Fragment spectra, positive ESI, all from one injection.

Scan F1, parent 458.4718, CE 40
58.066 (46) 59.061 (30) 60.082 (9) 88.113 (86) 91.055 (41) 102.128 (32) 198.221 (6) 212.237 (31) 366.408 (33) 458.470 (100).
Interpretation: Ion C32H60N+, likely [M]+ of C32H60N; structure open. Class: Benzene and substituted derivatives. tR 1127 s.
Annotated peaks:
58.066 C3H8N+
60.082 C3H10N+
88.113 C5H14N+
91.055 C7H7+
102.128 C6H16N+
198.221 C13H28N+
212.237 C14H30N+
366.408 C25H52N+ (C7H8 lost)
458.470 C32H60N+ (precursor)
Ranked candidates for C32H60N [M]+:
benzyl-didodecyl-methylazanium, CCCCCCCCCCCC[N+](C)(CCCCCCCCCCCC)Cc1ccccc1 0.30
benzyl-dimethyl-tricosylazanium, CCCCCCCCCCCCCCCCCCCCCCC[N+](C)(C)Cc1ccccc1 0.15
other 0.55

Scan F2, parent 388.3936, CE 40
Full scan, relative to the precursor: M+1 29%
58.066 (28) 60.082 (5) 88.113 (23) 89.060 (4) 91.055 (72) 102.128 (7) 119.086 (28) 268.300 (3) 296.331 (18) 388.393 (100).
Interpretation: Ion formula C27H50N+; adduct and structure open. tR 1128 s.
Annotated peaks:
58.066 C3H8N+
60.082 C3H10N+
88.113 C5H14N+
91.055 C7H7+
102.128 C6H16N+
119.086 C9H11+
268.300 C18H38N+
296.331 C20H42N+ (C7H8 lost)
388.393 C27H50N+ (precursor)

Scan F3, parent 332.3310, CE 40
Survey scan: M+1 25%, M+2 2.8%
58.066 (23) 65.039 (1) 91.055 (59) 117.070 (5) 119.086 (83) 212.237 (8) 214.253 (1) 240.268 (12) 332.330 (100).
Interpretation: Best ion formula, uncertain: C23H42N+. tR 1129 s.
Annotated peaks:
58.066 C3H8N+
91.055 C7H7+
117.070 C9H9+
119.086 C9H11+
212.237 C14H30N+
240.268 C16H34N+ (C7H8 lost)
332.330 C23H42N+ (precursor)
Ranked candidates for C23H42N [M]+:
dodecyl-[(4-ethylphenyl)methyl]-dimethylazanium, CCCCCCCCCCCC[N+](C)(C)Cc1ccc(CC)cc1 0.27
Benzyl-dimethyl-tetradecylammonium, CCCCCCCCCCCCCC[N+](C)(C)Cc1ccccc1 0.08
dodecyl-dimethyl-(1-phenylpropan-2-yl)azanium, CCCCCCCCCCCC[N+](C)(C)C(C)Cc1ccccc1 0.06
other 0.59

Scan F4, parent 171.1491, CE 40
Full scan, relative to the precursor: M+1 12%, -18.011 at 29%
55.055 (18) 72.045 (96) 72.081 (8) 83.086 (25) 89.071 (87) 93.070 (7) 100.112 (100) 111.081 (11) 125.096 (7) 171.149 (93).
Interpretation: Ion C9H19N2O+, likely [M+H]+ of C9H18N2O; structure open. tR 1130 s.
Annotated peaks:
55.055 C4H7+
72.045 C3H6NO+ (C6H13N lost)
72.081 C4H10N+ (C5H9NO lost)
83.086 C6H11+ (C3H8N2O lost)
89.071 C3H9N2O+ (C6H10 lost)
93.070 C7H9+ (C2H10N2O lost)
100.112 C6H14N+ (C3H5NO lost)
111.081 C7H11O+ (C2H8N2 lost)
125.096 C8H13O+ (CH6N2 lost)
171.149 C9H19N2O+ (precursor)

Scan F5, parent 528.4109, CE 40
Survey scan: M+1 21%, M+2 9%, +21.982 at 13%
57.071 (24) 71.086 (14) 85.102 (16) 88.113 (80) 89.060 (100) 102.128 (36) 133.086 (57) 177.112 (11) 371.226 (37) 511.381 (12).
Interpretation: Ion formula C26H58NO9+; adduct and structure open. tR 1133 s.
Annotated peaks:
57.071 C4H9+
71.086 C5H11+
85.102 C6H13+
89.060 C4H9O2+
133.086 C6H13O3+
177.112 C8H17O4+

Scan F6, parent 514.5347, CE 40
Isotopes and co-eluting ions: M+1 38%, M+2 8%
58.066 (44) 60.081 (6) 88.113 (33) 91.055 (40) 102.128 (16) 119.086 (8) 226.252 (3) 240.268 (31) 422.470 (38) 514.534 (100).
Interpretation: Ion C36H68N+, likely [M]+ of C36H68N; structure open. tR 1135 s.
Annotated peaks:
58.066 C3H8N+
60.081 C3H10N+
88.113 C5H14N+
91.055 C7H7+
102.128 C6H16N+
119.086 C9H11+
240.268 C16H34N+
514.534 C36H68N+ (precursor)
Ranked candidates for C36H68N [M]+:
benzyl-methyl-di(tetradecyl)azanium, CCCCCCCCCCCCCC[N+](C)(CCCCCCCCCCCCCC)Cc1ccccc1 0.30
CCCCCCCCCCCCCCCCCCCCCCCCCCC[N+](C)(C)Cc1ccccc1 (in silico) 0.04
CCCCCCCCCCCCCCC[N+](C)(CCCCCCCCCCCCC)Cc1ccccc1 (in silico) 0.04
other 0.62

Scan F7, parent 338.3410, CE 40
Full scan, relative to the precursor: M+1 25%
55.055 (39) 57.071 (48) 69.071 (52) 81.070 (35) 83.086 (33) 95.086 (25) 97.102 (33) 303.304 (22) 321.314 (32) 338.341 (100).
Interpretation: [M+H]+ of FA 22:1 amide, C22H43NO. tR 1136 s.
Annotated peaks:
55.055 C4H7+
57.071 C4H9+
69.071 C5H9+
81.070 C6H9+
83.086 C6H11+
95.086 C7H11+
97.102 C7H13+
303.304 C22H39+ (H2O + NH3 lost)
338.341 C22H44NO+ (precursor)

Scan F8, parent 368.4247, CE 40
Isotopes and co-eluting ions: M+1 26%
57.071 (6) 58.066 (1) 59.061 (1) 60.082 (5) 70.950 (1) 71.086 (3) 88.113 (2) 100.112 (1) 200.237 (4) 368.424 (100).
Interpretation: Ion formula C25H54N+; adduct and structure open. Class: Organonitrogen compounds. tR 1138 s.
Annotated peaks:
57.071 C4H9+
58.066 C3H8N+
60.082 C3H10N+
71.086 C5H11+
88.113 C5H14N+
100.112 C6H14N+
200.237 C13H30N+
368.424 C25H54N+ (precursor)

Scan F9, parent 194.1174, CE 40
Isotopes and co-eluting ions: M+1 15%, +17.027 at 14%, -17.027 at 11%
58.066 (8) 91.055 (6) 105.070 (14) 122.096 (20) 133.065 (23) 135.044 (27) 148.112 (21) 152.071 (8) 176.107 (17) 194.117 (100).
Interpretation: Ion C11H16NO2+, likely [M+H]+ of C11H15NO2; structure open. tR 1139 s.
Annotated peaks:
58.066 C3H8N+
91.055 C7H7+
105.070 C8H9+ (C3H7NO2 lost)
122.096 C8H12N+ (C3H4O2 lost)
133.065 C9H9O+ (C2H7NO lost)
135.044 C8H7O2+ (C3H9N lost)
148.112 C10H14N+ (CH2O2 lost)
152.071 C8H10NO2+ (C3H6 lost)
176.107 C11H14NO+ (H2O lost)
194.117 C11H16NO2+ (precursor)

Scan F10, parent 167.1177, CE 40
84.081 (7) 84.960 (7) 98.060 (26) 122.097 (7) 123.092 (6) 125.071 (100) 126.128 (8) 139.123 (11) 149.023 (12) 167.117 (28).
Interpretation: Ion formula C9H15N2O+; adduct and structure open. tR 1140 s.
Annotated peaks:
84.081 C5H10N+ (C4H5NO lost)
98.060 C5H8NO+ (C4H7N lost)
122.097 C8H12N+ (CH3NO lost)
123.092 C7H11N2+ (C2H4O lost)
125.071 C6H9N2O+ (C3H6 lost)
139.123 C8H15N2+ (CO lost)
167.117 C9H15N2O+ (precursor)

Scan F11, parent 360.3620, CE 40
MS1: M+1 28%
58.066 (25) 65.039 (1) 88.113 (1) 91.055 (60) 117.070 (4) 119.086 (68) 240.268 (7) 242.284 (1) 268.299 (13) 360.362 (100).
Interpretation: Ion C25H46N+, likely [M]+ of C25H46N; structure open. tR 1141 s.
Annotated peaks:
58.066 C3H8N+
91.055 C7H7+
117.070 C9H9+
119.086 C9H11+
240.268 C16H34N+
268.299 C18H38N+ (C7H8 lost)
360.362 C25H46N+ (precursor)
Ranked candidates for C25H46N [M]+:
(4-ethylphenyl)methyl-dimethyl-tetradecylazanium, CCCCCCCCCCCCCC[N+](C)(C)Cc1ccc(CC)cc1 0.49
Cetalkonium, CCCCCCCCCCCCCCCC[N+](C)(C)Cc1ccccc1 0.13
other 0.38

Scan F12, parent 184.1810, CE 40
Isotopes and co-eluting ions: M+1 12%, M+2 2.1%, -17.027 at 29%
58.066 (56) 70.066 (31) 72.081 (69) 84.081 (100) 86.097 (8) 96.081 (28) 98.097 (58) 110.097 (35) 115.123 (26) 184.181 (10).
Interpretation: Ion formula C10H22N3+; adduct and structure open. tR 1141 s.
Annotated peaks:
58.066 C3H8N+
70.066 C4H8N+
72.081 C4H10N+
84.081 C5H10N+
86.097 C5H12N+ (C5H10N2 lost)
96.081 C6H10N+ (C4H12N2 lost)
98.097 C6H12N+ (C4H10N2 lost)
110.097 C7H12N+ (C3H10N2 lost)
115.123 C6H15N2+ (C4H7N lost)
184.181 C10H22N3+ (precursor)

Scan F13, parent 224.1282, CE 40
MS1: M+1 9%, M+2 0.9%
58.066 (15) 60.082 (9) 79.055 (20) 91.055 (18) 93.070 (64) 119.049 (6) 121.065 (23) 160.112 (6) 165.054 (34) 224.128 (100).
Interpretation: Ion formula C12H18NO3+; adduct and structure open. tR 1141 s.
Annotated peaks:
58.066 C3H8N+
60.082 C3H10N+
79.055 C6H7+
91.055 C7H7+
93.070 C7H9+
119.049 C8H7O+
121.065 C8H9O+
160.112 C11H14N+ (CH2O2 + H2O lost)
165.054 C9H9O3+ (C3H9N lost)
224.128 C12H18NO3+ (precursor)
Ranked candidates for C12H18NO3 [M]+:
tyrosine betaine, C[N+](C)(C)C(Cc1ccc(O)cc1)C(=O)O 0.10
C[N+](C)(C)CC(OC(=O)O)c1ccccc1 (in silico) 0.05
other 0.85

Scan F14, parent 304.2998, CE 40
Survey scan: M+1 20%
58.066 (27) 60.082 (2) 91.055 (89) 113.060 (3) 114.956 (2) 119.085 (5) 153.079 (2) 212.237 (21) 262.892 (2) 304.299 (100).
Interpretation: Benzododecinium, CCCCCCCCCCCC[N+](C)(C)Cc1ccccc1 or a close isomer (C21H38N, [M]+). tR 1143 s.
Annotated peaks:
58.066 C3H8N+
91.055 C7H7+
119.085 C9H11+
212.237 C14H30N+ (C7H8 lost)
304.299 C21H38N+ (precursor)
Ranked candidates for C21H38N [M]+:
Benzododecinium, CCCCCCCCCCCC[N+](C)(C)Cc1ccccc1 0.97
other 0.03

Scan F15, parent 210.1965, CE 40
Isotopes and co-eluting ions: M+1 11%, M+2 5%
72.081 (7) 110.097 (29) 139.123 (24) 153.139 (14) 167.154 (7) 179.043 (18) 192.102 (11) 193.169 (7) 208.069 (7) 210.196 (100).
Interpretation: Ion formula C12H24N3+; adduct and structure open. tR 1143 s.
Annotated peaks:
72.081 C4H10N+
110.097 C7H12N+
139.123 C8H15N2+ (C4H9N lost)
153.139 C9H17N2+ (C3H7N lost)
167.154 C10H19N2+ (C2H5N lost)
210.196 C12H24N3+ (precursor)

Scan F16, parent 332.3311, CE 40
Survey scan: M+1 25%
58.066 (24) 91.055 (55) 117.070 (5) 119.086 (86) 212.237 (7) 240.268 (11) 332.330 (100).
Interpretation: Best ion formula, uncertain: C23H42N+. tR 1145 s.
Annotated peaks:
58.066 C3H8N+
91.055 C7H7+
117.070 C9H9+
119.086 C9H11+
212.237 C14H30N+
240.268 C16H34N+ (C7H8 lost)
332.330 C23H42N+ (precursor)

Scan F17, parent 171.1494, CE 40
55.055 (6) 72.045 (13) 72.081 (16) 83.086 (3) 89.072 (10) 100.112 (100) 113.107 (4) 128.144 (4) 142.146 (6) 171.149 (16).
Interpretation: Ion C9H19N2O+, likely [M+H]+ of C9H18N2O; structure open. tR 1146 s.
Annotated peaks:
55.055 C4H7+
72.045 C3H6NO+ (C6H13N lost)
72.081 C4H10N+ (C5H9NO lost)
89.072 C3H9N2O+ (C6H10 lost)
100.112 C6H14N+ (C3H5NO lost)
171.149 C9H19N2O+ (precursor)
Ranked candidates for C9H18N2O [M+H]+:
3-amino-N-cyclohexylpropanamide, NCCC(=O)NC1CCCCC1 0.04
1-Cyclohexyl-3-ethylurea, CCNC(=O)NC1CCCCC1 0.04
2-amino-N-cyclohexylpropanamide, CC(N)C(=O)NC1CCCCC1 0.03
other 0.89

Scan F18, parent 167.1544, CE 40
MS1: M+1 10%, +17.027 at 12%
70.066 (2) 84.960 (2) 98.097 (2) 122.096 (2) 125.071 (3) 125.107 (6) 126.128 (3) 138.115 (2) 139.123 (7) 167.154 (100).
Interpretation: Ion formula C10H19N2+; adduct and structure open. tR 1151 s.
Annotated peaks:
70.066 C4H8N+ (C6H11N lost)
98.097 C6H12N+ (C4H7N lost)
122.096 C8H12N+ (C2H7N lost)
125.107 C7H13N2+ (C3H6 lost)
126.128 C8H16N+ (C2H3N lost)
139.123 C8H15N2+ (C2H4 lost)
167.154 C10H19N2+ (precursor)

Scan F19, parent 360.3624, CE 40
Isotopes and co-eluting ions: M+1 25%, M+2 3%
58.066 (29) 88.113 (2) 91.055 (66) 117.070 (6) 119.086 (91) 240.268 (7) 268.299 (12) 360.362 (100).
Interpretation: Ion formula C25H46N+; adduct and structure open. tR 1156 s.
Annotated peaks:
58.066 C3H8N+
91.055 C7H7+
117.070 C9H9+
119.086 C9H11+
240.268 C16H34N+
360.362 C25H46N+ (precursor)

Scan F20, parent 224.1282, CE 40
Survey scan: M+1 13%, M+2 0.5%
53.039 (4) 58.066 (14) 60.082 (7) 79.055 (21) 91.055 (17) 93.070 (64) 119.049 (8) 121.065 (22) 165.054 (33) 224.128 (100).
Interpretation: Ion formula C12H18NO3+; adduct and structure open. tR 1157 s.
Annotated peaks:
53.039 C4H5+
58.066 C3H8N+
60.082 C3H10N+
79.055 C6H7+
91.055 C7H7+
93.070 C7H9+
119.049 C8H7O+
121.065 C8H9O+
165.054 C9H9O3+ (C3H9N lost)
224.128 C12H18NO3+ (precursor)
Ranked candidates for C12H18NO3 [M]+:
tyrosine betaine, C[N+](C)(C)C(Cc1ccc(O)cc1)C(=O)O 0.10
C[N+](C)(C)CC(OC(=O)O)c1ccccc1 (in silico) 0.05
other 0.85

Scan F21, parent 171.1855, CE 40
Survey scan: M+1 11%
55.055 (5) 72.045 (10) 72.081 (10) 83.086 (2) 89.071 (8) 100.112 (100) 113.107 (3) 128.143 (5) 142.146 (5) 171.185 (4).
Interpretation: Ion C10H23N2+, likely [M+H]+ of C10H22N2; structure open. tR 1160 s.
Annotated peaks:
55.055 C4H7+
72.081 C4H10N+ (C6H13N lost)
100.112 C6H14N+ (C4H9N lost)
128.143 C8H18N+ (C2H5N lost)
171.185 C10H23N2+ (precursor)

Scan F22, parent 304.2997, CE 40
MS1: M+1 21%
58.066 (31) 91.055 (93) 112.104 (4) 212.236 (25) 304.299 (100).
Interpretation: Benzododecinium, CCCCCCCCCCCC[N+](C)(C)Cc1ccccc1 or a close isomer (C21H38N, [M]+). tR 1160 s.
Annotated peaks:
58.066 C3H8N+
91.055 C7H7+
304.299 C21H38N+ (precursor)
Ranked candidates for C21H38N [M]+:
Benzododecinium, CCCCCCCCCCCC[N+](C)(C)Cc1ccccc1 0.97
other 0.03

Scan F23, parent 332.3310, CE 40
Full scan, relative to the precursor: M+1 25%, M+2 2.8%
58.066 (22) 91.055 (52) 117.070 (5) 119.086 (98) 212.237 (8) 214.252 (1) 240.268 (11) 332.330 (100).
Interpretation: Best ion formula, uncertain: C23H42N+. tR 1161 s.
Annotated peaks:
58.066 C3H8N+
91.055 C7H7+
117.070 C9H9+
119.086 C9H11+
212.237 C14H30N+
240.268 C16H34N+ (C7H8 lost)
332.330 C23H42N+ (precursor)
Ranked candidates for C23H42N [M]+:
dodecyl-[(4-ethylphenyl)methyl]-dimethylazanium, CCCCCCCCCCCC[N+](C)(C)Cc1ccc(CC)cc1 0.27
Benzyl-dimethyl-tetradecylammonium, CCCCCCCCCCCCCC[N+](C)(C)Cc1ccccc1 0.08
dodecyl-dimethyl-(1-phenylpropan-2-yl)azanium, CCCCCCCCCCCC[N+](C)(C)C(C)Cc1ccccc1 0.06
other 0.59

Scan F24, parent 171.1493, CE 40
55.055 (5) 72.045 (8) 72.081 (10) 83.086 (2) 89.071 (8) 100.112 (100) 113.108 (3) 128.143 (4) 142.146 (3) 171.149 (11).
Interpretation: Ion C9H19N2O+, likely [M+H]+ of C9H18N2O; structure open. tR 1161 s.
Annotated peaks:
55.055 C4H7+
72.045 C3H6NO+ (C6H13N lost)
72.081 C4H10N+ (C5H9NO lost)
89.071 C3H9N2O+ (C6H10 lost)
100.112 C6H14N+ (C3H5NO lost)
128.143 C8H18N+ (HNCO lost)
171.149 C9H19N2O+ (precursor)
Ranked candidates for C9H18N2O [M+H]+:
3-amino-N-cyclohexylpropanamide, NCCC(=O)NC1CCCCC1 0.04
1-Cyclohexyl-3-ethylurea, CCNC(=O)NC1CCCCC1 0.04
2-amino-N-cyclohexylpropanamide, CC(N)C(=O)NC1CCCCC1 0.03
other 0.89

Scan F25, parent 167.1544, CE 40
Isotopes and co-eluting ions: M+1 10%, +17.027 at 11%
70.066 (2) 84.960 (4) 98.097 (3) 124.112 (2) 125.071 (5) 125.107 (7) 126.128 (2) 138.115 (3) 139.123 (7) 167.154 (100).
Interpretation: Ion formula C10H19N2+; adduct and structure open. tR 1167 s.
Annotated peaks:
70.066 C4H8N+ (C6H11N lost)
98.097 C6H12N+ (C4H7N lost)
124.112 C8H14N+ (C2H5N lost)
125.107 C7H13N2+ (C3H6 lost)
126.128 C8H16N+ (C2H3N lost)
139.123 C8H15N2+ (C2H4 lost)
167.154 C10H19N2+ (precursor)

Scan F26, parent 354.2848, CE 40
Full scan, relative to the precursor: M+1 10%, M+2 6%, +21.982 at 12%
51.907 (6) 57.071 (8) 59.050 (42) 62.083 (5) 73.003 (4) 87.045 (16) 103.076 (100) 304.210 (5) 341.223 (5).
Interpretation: Ion C17H40NO6+, likely [M+NH4]+ of C17H36O6; structure open. Class: Organooxygen compounds. tR 1168 s.
Annotated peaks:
57.071 C4H9+
59.050 C3H7O+
87.045 C4H7O2+
103.076 C5H11O2+
Ranked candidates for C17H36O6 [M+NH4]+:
CCCCOCCOCCOCOCCOCCOCCCC 0.24
other 0.76

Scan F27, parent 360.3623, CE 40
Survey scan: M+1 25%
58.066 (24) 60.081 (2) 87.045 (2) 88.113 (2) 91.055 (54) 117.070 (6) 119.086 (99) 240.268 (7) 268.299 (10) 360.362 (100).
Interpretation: Ion formula C25H46N+; adduct and structure open. Class: Benzene and substituted derivatives. tR 1172 s.
Annotated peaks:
58.066 C3H8N+
91.055 C7H7+
117.070 C9H9+
119.086 C9H11+
268.299 C18H38N+ (C7H8 lost)
360.362 C25H46N+ (precursor)

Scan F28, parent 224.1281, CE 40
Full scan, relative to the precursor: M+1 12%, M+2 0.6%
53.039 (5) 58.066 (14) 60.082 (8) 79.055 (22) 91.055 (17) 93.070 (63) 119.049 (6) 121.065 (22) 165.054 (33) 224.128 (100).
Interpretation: Ion formula C12H18NO3+; adduct and structure open. tR 1173 s.
Annotated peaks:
53.039 C4H5+
58.066 C3H8N+
60.082 C3H10N+
79.055 C6H7+
91.055 C7H7+
93.070 C7H9+
119.049 C8H7O+
121.065 C8H9O+
165.054 C9H9O3+ (C3H9N lost)
224.128 C12H18NO3+ (precursor)
Ranked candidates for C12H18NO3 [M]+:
tyrosine betaine, C[N+](C)(C)C(Cc1ccc(O)cc1)C(=O)O 0.10
C[N+](C)(C)CC(OC(=O)O)c1ccccc1 (in silico) 0.05
other 0.85

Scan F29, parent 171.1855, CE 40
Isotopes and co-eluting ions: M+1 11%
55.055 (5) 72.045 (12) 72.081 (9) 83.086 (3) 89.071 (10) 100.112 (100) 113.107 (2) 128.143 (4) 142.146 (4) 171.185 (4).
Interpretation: Ion C10H23N2+, likely [M+H]+ of C10H22N2; structure open. tR 1176 s.
Annotated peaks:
55.055 C4H7+
72.081 C4H10N+ (C6H13N lost)
100.112 C6H14N+ (C4H9N lost)
128.143 C8H18N+ (C2H5N lost)
171.185 C10H23N2+ (precursor)

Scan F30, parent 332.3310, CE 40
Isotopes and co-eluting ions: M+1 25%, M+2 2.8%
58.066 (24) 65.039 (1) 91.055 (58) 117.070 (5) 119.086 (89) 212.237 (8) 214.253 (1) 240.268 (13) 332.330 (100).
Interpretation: Best ion formula, uncertain: C23H42N+. tR 1177 s.
Annotated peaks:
58.066 C3H8N+
91.055 C7H7+
117.070 C9H9+
119.086 C9H11+
212.237 C14H30N+
240.268 C16H34N+ (C7H8 lost)
332.330 C23H42N+ (precursor)
Ranked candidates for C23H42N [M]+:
dodecyl-[(4-ethylphenyl)methyl]-dimethylazanium, CCCCCCCCCCCC[N+](C)(C)Cc1ccc(CC)cc1 0.27
Benzyl-dimethyl-tetradecylammonium, CCCCCCCCCCCCCC[N+](C)(C)Cc1ccccc1 0.08
dodecyl-dimethyl-(1-phenylpropan-2-yl)azanium, CCCCCCCCCCCC[N+](C)(C)C(C)Cc1ccccc1 0.06
other 0.59

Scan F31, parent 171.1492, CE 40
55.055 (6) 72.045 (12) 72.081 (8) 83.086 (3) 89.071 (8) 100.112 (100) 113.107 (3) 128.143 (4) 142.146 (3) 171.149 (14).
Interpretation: Ion C9H19N2O+, likely [M+H]+ of C9H18N2O; structure open. tR 1177 s.
Annotated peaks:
55.055 C4H7+
72.045 C3H6NO+ (C6H13N lost)
72.081 C4H10N+ (C5H9NO lost)
89.071 C3H9N2O+ (C6H10 lost)
100.112 C6H14N+ (C3H5NO lost)
128.143 C8H18N+ (HNCO lost)
171.149 C9H19N2O+ (precursor)
Ranked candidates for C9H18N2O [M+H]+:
3-amino-N-cyclohexylpropanamide, NCCC(=O)NC1CCCCC1 0.04
1-Cyclohexyl-3-ethylurea, CCNC(=O)NC1CCCCC1 0.04
2-amino-N-cyclohexylpropanamide, CC(N)C(=O)NC1CCCCC1 0.03
other 0.89

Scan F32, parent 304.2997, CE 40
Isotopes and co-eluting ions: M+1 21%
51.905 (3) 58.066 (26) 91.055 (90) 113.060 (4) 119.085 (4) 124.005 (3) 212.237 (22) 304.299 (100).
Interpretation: Benzododecinium, CCCCCCCCCCCC[N+](C)(C)Cc1ccccc1 or a close isomer (C21H38N, [M]+). tR 1177 s.
Annotated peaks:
58.066 C3H8N+
91.055 C7H7+
119.085 C9H11+
212.237 C14H30N+ (C7H8 lost)
304.299 C21H38N+ (precursor)
Ranked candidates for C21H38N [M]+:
Benzododecinium, CCCCCCCCCCCC[N+](C)(C)Cc1ccccc1 0.97
other 0.03

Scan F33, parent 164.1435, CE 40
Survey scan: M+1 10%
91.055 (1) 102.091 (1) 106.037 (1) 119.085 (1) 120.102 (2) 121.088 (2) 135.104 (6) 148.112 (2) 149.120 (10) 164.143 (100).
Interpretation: Ion C11H18N+, likely [M+H]+ of C11H17N; structure open. tR 1183 s.
Annotated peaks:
91.055 C7H7+ (C4H11N lost)
119.085 C9H11+ (C2H7N lost)
121.088 C8H11N+•
135.104 C9H13N+•
148.112 C10H14N+ (CH4 lost)
149.120 C10H15N+•
164.143 C11H18N+ (precursor)

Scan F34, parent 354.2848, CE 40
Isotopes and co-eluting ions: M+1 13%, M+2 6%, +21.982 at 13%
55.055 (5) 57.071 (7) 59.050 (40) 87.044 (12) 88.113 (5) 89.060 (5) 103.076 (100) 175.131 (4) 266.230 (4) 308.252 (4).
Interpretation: Ion C17H40NO6+, likely [M+NH4]+ of C17H36O6; structure open. tR 1184 s.
Annotated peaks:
55.055 C4H7+
57.071 C4H9+
59.050 C3H7O+
87.044 C4H7O2+
89.060 C4H9O2+
103.076 C5H11O2+
Ranked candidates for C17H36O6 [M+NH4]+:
CCCCOCCOCCOCOCCOCCOCCCC 0.25
other 0.75

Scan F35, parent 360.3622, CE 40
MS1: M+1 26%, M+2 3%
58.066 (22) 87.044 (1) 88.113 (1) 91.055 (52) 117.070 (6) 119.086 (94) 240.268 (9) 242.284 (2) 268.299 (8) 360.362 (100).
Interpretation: Ion C25H46N+, likely [M]+ of C25H46N; structure open. tR 1188 s.
Annotated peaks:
58.066 C3H8N+
91.055 C7H7+
117.070 C9H9+
119.086 C9H11+
240.268 C16H34N+
268.299 C18H38N+ (C7H8 lost)
360.362 C25H46N+ (precursor)
Ranked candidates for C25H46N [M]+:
(4-ethylphenyl)methyl-dimethyl-tetradecylazanium, CCCCCCCCCCCCCC[N+](C)(C)Cc1ccc(CC)cc1 0.49
Cetalkonium, CCCCCCCCCCCCCCCC[N+](C)(C)Cc1ccccc1 0.13
other 0.38

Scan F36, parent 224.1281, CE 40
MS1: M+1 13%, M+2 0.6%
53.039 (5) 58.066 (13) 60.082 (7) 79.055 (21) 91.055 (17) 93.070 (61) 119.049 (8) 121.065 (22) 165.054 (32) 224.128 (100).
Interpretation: Ion formula C12H18NO3+; adduct and structure open. tR 1188 s.
Annotated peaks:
53.039 C4H5+
58.066 C3H8N+
60.082 C3H10N+
79.055 C6H7+
91.055 C7H7+
93.070 C7H9+
119.049 C8H7O+
121.065 C8H9O+
165.054 C9H9O3+ (C3H9N lost)
224.128 C12H18NO3+ (precursor)
Ranked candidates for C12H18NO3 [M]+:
tyrosine betaine, C[N+](C)(C)C(Cc1ccc(O)cc1)C(=O)O 0.10
C[N+](C)(C)CC(OC(=O)O)c1ccccc1 (in silico) 0.05
other 0.85

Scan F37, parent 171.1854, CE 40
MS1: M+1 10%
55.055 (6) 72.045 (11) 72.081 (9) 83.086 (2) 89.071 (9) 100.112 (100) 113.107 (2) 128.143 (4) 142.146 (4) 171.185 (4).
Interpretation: Ion C10H23N2+, likely [M+H]+ of C10H22N2; structure open. tR 1192 s.
Annotated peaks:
55.055 C4H7+
72.081 C4H10N+ (C6H13N lost)
100.112 C6H14N+ (C4H9N lost)
128.143 C8H18N+ (C2H5N lost)
171.185 C10H23N2+ (precursor)

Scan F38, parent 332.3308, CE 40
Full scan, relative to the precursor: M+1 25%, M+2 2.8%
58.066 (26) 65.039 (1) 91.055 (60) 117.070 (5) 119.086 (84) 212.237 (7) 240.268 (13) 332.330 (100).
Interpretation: Best ion formula, uncertain: C23H42N+. tR 1193 s.
Annotated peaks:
58.066 C3H8N+
91.055 C7H7+
117.070 C9H9+
119.086 C9H11+
212.237 C14H30N+
240.268 C16H34N+ (C7H8 lost)
332.330 C23H42N+ (precursor)
Ranked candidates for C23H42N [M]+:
dodecyl-[(4-ethylphenyl)methyl]-dimethylazanium, CCCCCCCCCCCC[N+](C)(C)Cc1ccc(CC)cc1 0.27
Benzyl-dimethyl-tetradecylammonium, CCCCCCCCCCCCCC[N+](C)(C)Cc1ccccc1 0.08
dodecyl-dimethyl-(1-phenylpropan-2-yl)azanium, CCCCCCCCCCCC[N+](C)(C)C(C)Cc1ccccc1 0.06
other 0.59

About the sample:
Organism or sample type: Mus musculus
MS platform: Thermo Q Exactive Plus Orbitrap
Run details: genotype: Fgf21 floxed control (wild type); material: heart; method: positive ion mode, reversed phase C18; time: 2 weeks post-surgery; treatment: sham surgery (control); surgery: Sham
Title: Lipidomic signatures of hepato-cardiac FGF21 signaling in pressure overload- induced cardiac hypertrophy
